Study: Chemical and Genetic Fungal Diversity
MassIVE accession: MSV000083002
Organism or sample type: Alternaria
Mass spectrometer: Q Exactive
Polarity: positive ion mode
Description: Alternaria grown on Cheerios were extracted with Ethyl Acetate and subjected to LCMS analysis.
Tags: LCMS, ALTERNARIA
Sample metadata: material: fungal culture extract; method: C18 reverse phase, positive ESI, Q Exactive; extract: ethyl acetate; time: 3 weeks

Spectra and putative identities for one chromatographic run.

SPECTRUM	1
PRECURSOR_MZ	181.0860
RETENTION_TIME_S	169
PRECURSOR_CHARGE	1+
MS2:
(67.0543) 2 [C5H7+]
(79.0542) 2 [C6H7+]
(91.0542) 4 [C7H7+ (loss of C3H6O3)]
(93.0699) 18 [C7H9+ (loss of C3H4O3)]
(95.0491) 4 [C6H7O+ (loss of C4H6O2)]
(107.0856) 7 [C8H11+ (loss of C2H2O3)]
(109.0648) 7 [C7H9O+ (loss of C3H4O2)]
(111.0440) 2 [C6H7O2+ (loss of C4H6O)]
(111.0804) 2 [C7H11O+ (loss of C3H2O2)]
(117.0699) 5 [C9H9+ (loss of CH2O2 + H2O)]
(121.0648) 25 [C8H9O+ (loss of C2H4O2)]
(122.0732) 6 [C8H10O+•]
(123.0441) 11 [C7H7O2+ (loss of C3H6O)]
(135.0805) 19 [C9H11O+ (loss of CH2O2)]
(139.0754) 10 [C8H11O2+ (loss of C2H2O)]
(145.0648) 5 [C10H9O+ (loss of 2 H2O)]
(163.0754) 15 [C10H11O2+ (loss of H2O)]
(181.0859) 100 [precursor]
$$$$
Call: Ion formula C10H13O3+; adduct and structure open. Estimated probability 1.00.

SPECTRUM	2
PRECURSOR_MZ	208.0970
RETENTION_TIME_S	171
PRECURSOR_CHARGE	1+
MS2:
(101.0598) 4
(108.0444) 6
(120.0808) 100 [C8H10N+ phenylalanine immonium]
(121.0842) 5
(122.0600) 2
(149.0598) 2 [C9H9O2+ (piece *C(Cc1ccccc1)C(=O)O)]
(161.0598) 2
(162.0913) 17 [C10H12NO+ (loss of CH2O2)]
(166.0863) 33 [C9H12NO2+ (loss of C2H2O)]
(180.1019) 4
(191.0703) 5
(208.0967) 4 [precursor]
$$$$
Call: N-acetylphenylalanine, C11H13NO3, [M+H]+, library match (level 2). SMILES CC(=O)NC(Cc1ccccc1)C(=O)O. Belongs to Organic acids and derivatives > Carboxylic acids and derivatives.

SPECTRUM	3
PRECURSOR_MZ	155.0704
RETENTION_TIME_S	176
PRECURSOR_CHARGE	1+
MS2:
(57.0338) 3 [C3H5O+ (loss of C5H6O2)]
(67.0544) 6 [C5H7+ (loss of C3H4O3)]
(72.9372) 3
(81.0699) 12 [C6H9+ (loss of C2H2O3)]
(95.0491) 7 [C6H7O+ (loss of C2H4O2)]
(95.0855) 4
(99.0441) 5 [C5H7O2+ (loss of C3H4O)]
(109.0284) 4 [C6H5O2+ (loss of C2H6O)]
(109.0648) 11 [C7H9O+ (loss of CH2O2)]
(109.1012) 4
(111.0441) 3 [C6H7O2+ (loss of C2H4O)]
(113.9637) 7
(127.0390) 5 [C6H7O3+ (loss of C2H4)]
(128.1070) 3
(131.9743) 4
(137.0234) 9
(137.0597) 15 [C8H9O2+ (loss of H2O)]
(155.0702) 100 [precursor]
$$$$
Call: Ion C8H11O3+, likely [M+H]+ of C8H10O3; structure open. Estimated probability 0.79.

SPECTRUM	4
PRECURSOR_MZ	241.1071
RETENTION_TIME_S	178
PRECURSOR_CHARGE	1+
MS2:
(55.0182) 9 [C3H3O+]
(79.0543) 7 [C6H7+]
(93.0699) 12 [C7H9+]
(97.0285) 11 [C5H5O2+]
(107.0856) 14 [C8H11+]
(117.0699) 16 [C9H9+]
(119.0856) 6 [C9H11+]
(121.0648) 23 [C8H9O+]
(123.0441) 20 [C7H7O2+]
(135.0805) 36 [C9H11O+]
(139.0753) 7 [C8H11O2+]
(145.0648) 6 [C10H9O+ (loss of C2H8O4)]
(163.0754) 100 [C10H11O2+ (loss of C2H6O3)]
(164.0788) 6
(181.0860) 30 [C10H13O3+ (loss of C2H4O2)]
(199.1160) 9
(223.0967) 10 [C12H15O4+ (loss of H2O)]
(241.1060) 5 [precursor]
$$$$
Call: Ion C12H17O5+, likely [M+H]+ of C12H16O5; structure open. Estimated probability 0.98.

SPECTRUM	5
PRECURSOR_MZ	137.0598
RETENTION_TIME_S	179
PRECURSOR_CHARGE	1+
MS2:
(53.0389) 3 [C4H5+ (loss of C4H4O2)]
(55.0182) 3 [C3H3O+ (loss of C5H6O)]
(67.0544) 8 [C5H7+ (loss of C3H2O2)]
(79.0543) 13 [C6H7+ (loss of C2H2O2)]
(81.0699) 29 [C6H9+ (loss of C2O2)]
(91.0542) 10 [C7H7+ (loss of CH2O2)]
(93.0699) 3 [C7H9+ (loss of CO2)]
(95.0492) 13 [C6H7O+ (loss of C2H2O)]
(95.0855) 4
(107.0492) 6 [C7H7O+ (loss of CH2O)]
(109.0285) 9 [C6H5O2+ (loss of C2H4)]
(109.0648) 28 [C7H9O+ (loss of CO)]
(109.1012) 4
(110.0685) 2
(119.0492) 8 [C8H7O+ (loss of H2O)]
(120.0444) 14
(127.0390) 8
(137.0597) 100 [precursor]
$$$$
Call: Ion formula C8H9O2+; adduct and structure open. Estimated probability 1.00.
Chance of each structure for C8H10O3 [M+H-H2O]+: Hydroxytyrosol, OCCc1ccc(O)c(O)c1: 0.12; other: 0.88

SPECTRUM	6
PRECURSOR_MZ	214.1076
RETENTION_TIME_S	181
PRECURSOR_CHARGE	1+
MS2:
(57.0338) 6 [C3H5O+]
(57.0702) 11 [C4H9+]
(85.0648) 7 [C5H9O+]
(86.0964) 9 [C5H12N+]
(91.0543) 4 [C7H7+]
(93.0700) 6 [C7H9+]
(99.0077) 7 [C4H3O3+]
(121.0649) 5 [C8H9O+ (loss of C2H7NO3)]
(139.0390) 34 [C7H7O3+ (loss of C3H9NO)]
(140.0426) 5
(149.0598) 9 [C9H9O2+ (loss of CH7NO2)]
(151.0738) 7
(153.0546) 16 [C8H9O3+ (loss of C2H7NO)]
(171.0653) 6 [C8H11O4+ (loss of C2H5N)]
(172.0968) 100 [C8H14NO3+ (loss of C2H2O)]
(178.0625) 9
(196.0964) 5 [C10H14NO3+ (loss of H2O)]
(214.1075) 24 [precursor]
$$$$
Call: Ion formula C10H16NO4+; adduct and structure open. Estimated probability 1.00.

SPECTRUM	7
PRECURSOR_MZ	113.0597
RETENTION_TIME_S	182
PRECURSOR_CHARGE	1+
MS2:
(53.0025) 2
(57.0339) 2
(67.0544) 11 [C5H7+ (loss of CH2O2)]
(68.0496) 8
(69.0336) 61 [C4H5O+ (loss of C2H4O)]
(69.0700) 5 [C5H9+ (loss of CO2)]
(70.0288) 10
(70.0369) 2
(70.0653) 3
(71.0492) 8 [C4H7O+ (loss of C2H2O)]
(72.9372) 4
(79.0543) 5
(85.0648) 5 [C5H9O+ (loss of CO)]
(90.9477) 2
(95.0492) 7 [C6H7O+ (loss of H2O)]
(96.0079) 6
(96.0808) 8
(113.0597) 100 [precursor]
$$$$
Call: Ion formula C6H9O2+; adduct and structure open. Estimated probability 1.00.
Chance of each structure for C6H10O3 [M+H-H2O]+: (Hydroxyethyl)methacrylate, C=C(C)C(=O)OCCO: 0.14; other: 0.86

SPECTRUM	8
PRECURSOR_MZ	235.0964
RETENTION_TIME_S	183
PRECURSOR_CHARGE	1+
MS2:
(81.0335) 30 [C5H5O+]
(91.0542) 24 [C7H7+]
(105.0699) 40 [C8H9+]
(109.0284) 39 [C6H5O2+]
(133.0648) 23 [C9H9O+]
(147.0440) 78 [C9H7O2+ (loss of C4H8O2)]
(149.0597) 24 [C9H9O2+ (loss of C4H6O2)]
(151.0753) 100 [C9H11O2+ (loss of C4H4O2)]
(161.0597) 23 [C10H9O2+ (loss of C3H6O2)]
(161.0959) 35 [C11H13O+ (loss of C2H2O3)]
(175.0389) 58 [C10H7O3+ (loss of C3H8O)]
(177.0546) 40 [C10H9O3+ (loss of C3H6O)]
(189.0909) 31 [C12H13O2+ (loss of CH2O2)]
(191.0701) 22 [C11H11O3+ (loss of C2H4O)]
(193.0492) 24 [C10H9O4+ (loss of C3H6)]
(217.0500) 24
(217.0851) 33 [C13H13O3+ (loss of H2O)]
(235.0944) 76 [precursor]
$$$$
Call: Ion formula C13H15O4+; adduct and structure open. Estimated probability 1.00.

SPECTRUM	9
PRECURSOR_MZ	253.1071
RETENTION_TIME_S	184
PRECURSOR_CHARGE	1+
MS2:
(81.0335) 10 [C5H5O+]
(105.0699) 10 [C8H9+]
(109.0284) 10 [C6H5O2+]
(137.0598) 9 [C8H9O2+]
(147.0441) 41 [C9H7O2+]
(149.0597) 10 [C9H9O2+]
(151.0754) 43 [C9H11O2+]
(161.0961) 15 [C11H13O+ (loss of C2H4O4)]
(163.0389) 11 [C9H7O3+ (loss of C4H10O2)]
(165.0546) 29 [C9H9O3+ (loss of C4H8O2)]
(175.0390) 28 [C10H7O3+ (loss of C3H10O2)]
(177.0547) 17 [C10H9O3+ (loss of C3H8O2)]
(179.1066) 31 [C11H15O2+ (loss of C2H2O3)]
(189.0911) 15 [C12H13O2+ (loss of CH2O2 + H2O)]
(191.1067) 9 [C12H15O2+ (loss of CH2O3)]
(193.0496) 20 [C10H9O4+ (loss of C3H8O)]
(207.1014) 42 [C12H15O3+ (loss of CH2O2)]
(235.0965) 100 [C13H15O4+ (loss of H2O)]
$$$$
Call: Ion formula C13H17O5+; adduct and structure open. Estimated probability 1.00.

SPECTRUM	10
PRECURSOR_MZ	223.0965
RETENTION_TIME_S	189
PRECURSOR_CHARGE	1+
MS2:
(55.0182) 9 [C3H3O+]
(79.0543) 9 [C6H7+]
(91.0542) 5 [C7H7+]
(93.0699) 10 [C7H9+]
(97.0285) 12 [C5H5O2+]
(107.0856) 16 [C8H11+]
(117.0699) 22 [C9H9+]
(119.0856) 6 [C9H11+]
(121.0648) 16 [C8H9O+]
(123.0441) 8 [C7H7O2+]
(135.0805) 36 [C9H11O+ (loss of C3H4O3)]
(145.0649) 8 [C10H9O+ (loss of C2H6O3)]
(149.0234) 5 [C8H5O3+ (loss of C4H10O)]
(163.0754) 69 [C10H11O2+ (loss of C2H4O2)]
(177.1273) 5
(181.0859) 23 [C10H13O3+ (loss of C2H2O)]
(183.1017) 100
(223.0945) 10 [precursor]
$$$$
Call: Ion formula C12H15O4+; adduct and structure open. Estimated probability 1.00.

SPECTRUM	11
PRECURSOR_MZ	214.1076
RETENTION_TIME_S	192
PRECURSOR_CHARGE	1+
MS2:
(57.0338) 5 [C3H5O+]
(57.0702) 9 [C4H9+]
(85.0648) 7 [C5H9O+]
(86.0964) 7 [C5H12N+]
(111.0441) 3
(125.0596) 3
(139.0390) 4
(140.0338) 3
(153.0546) 8 [C8H9O3+ (loss of C2H7NO)]
(154.0858) 3
(163.0753) 4
(171.0651) 13 [C8H11O4+ (loss of C2H5N)]
(172.0676) 3
(172.0968) 100 [C8H14NO3+ (loss of C2H2O)]
(173.1003) 4
(195.0653) 4
(196.0963) 5 [C10H14NO3+ (loss of H2O)]
(214.1075) 22 [precursor]
$$$$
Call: Ion formula C10H16NO4+; adduct and structure open. Estimated probability 1.00.

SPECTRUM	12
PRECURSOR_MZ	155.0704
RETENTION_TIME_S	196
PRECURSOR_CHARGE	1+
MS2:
(57.0338) 2 [C3H5O+ (loss of C5H6O2)]
(67.0543) 5 [C5H7+ (loss of C3H4O3)]
(81.0699) 10 [C6H9+ (loss of C2H2O3)]
(95.0491) 8 [C6H7O+ (loss of C2H4O2)]
(95.0855) 3
(99.0441) 5 [C5H7O2+ (loss of C3H4O)]
(109.0284) 4 [C6H5O2+ (loss of C2H6O)]
(109.0648) 9 [C7H9O+ (loss of CH2O2)]
(109.1012) 2
(111.0440) 2 [C6H7O2+ (loss of C2H4O)]
(113.0597) 2 [C6H9O2+ (loss of C2H2O)]
(113.9637) 4
(127.0389) 5 [C6H7O3+ (loss of C2H4)]
(128.1069) 2
(131.9743) 2
(137.0234) 8
(137.0597) 12 [C8H9O2+ (loss of H2O)]
(155.0702) 100 [precursor]
$$$$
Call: Ion C8H11O3+, likely [M+H]+ of C8H10O3; structure open. Estimated probability 0.79.
